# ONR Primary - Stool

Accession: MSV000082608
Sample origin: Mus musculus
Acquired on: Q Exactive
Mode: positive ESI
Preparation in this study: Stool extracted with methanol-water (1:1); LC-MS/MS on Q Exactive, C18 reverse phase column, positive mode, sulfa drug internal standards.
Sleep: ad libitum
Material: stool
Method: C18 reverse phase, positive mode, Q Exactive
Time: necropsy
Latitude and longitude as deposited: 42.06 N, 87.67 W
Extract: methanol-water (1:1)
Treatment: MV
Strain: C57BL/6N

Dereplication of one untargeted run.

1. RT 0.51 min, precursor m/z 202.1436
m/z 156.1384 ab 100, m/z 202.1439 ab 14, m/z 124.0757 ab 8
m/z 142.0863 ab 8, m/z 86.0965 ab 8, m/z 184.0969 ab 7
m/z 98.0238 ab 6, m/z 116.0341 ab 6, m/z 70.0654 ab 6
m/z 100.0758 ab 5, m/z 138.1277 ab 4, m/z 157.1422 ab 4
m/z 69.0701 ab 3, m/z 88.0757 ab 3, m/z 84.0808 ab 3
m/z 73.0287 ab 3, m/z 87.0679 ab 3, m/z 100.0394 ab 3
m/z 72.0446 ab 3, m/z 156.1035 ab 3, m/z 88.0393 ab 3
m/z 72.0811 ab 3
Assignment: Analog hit: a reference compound | CCC=CC(=O)NC(C(=O)O)C(C)C | [M+H]+ | delta +2.0157 | +H2. (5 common, 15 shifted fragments) Formula C10H19NO3, [M+H]+. The link is tentative.

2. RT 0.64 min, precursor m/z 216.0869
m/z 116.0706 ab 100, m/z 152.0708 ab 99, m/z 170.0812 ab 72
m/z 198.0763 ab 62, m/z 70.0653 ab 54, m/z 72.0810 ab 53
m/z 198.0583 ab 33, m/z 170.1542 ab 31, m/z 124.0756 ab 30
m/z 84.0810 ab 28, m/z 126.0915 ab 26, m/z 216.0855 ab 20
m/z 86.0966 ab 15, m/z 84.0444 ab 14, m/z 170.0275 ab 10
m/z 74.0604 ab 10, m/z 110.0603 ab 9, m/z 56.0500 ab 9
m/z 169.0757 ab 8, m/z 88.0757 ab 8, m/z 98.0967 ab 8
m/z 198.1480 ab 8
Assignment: Likely formula C9H13NO5 ([M+H]+, ion C9H14NO5+). Likely class: Carboxylic acids and derivatives.

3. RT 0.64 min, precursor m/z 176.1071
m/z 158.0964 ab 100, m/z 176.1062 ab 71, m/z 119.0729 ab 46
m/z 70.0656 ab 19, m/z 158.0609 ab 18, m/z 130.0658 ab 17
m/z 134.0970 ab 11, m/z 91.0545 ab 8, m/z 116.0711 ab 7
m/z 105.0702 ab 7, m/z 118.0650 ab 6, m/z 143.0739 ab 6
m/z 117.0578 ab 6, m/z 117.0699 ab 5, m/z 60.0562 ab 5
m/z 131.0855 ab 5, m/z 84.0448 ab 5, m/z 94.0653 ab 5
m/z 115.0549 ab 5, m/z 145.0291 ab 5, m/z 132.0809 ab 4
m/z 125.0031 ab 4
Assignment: Ion formula C11H14NO+; adduct and structure open.

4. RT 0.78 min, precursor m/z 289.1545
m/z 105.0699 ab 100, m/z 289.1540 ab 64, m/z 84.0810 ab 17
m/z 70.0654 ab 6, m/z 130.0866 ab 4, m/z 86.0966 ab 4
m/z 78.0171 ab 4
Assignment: Ion formula probably C16H21N2O3+.

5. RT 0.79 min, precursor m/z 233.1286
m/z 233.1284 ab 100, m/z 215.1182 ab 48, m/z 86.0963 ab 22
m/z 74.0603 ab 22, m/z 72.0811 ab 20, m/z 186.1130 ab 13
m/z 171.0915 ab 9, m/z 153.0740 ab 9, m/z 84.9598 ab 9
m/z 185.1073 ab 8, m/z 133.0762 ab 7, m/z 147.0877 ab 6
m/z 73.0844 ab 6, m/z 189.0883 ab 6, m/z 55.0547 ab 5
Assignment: Ion formula probably C13H17N2O2+.
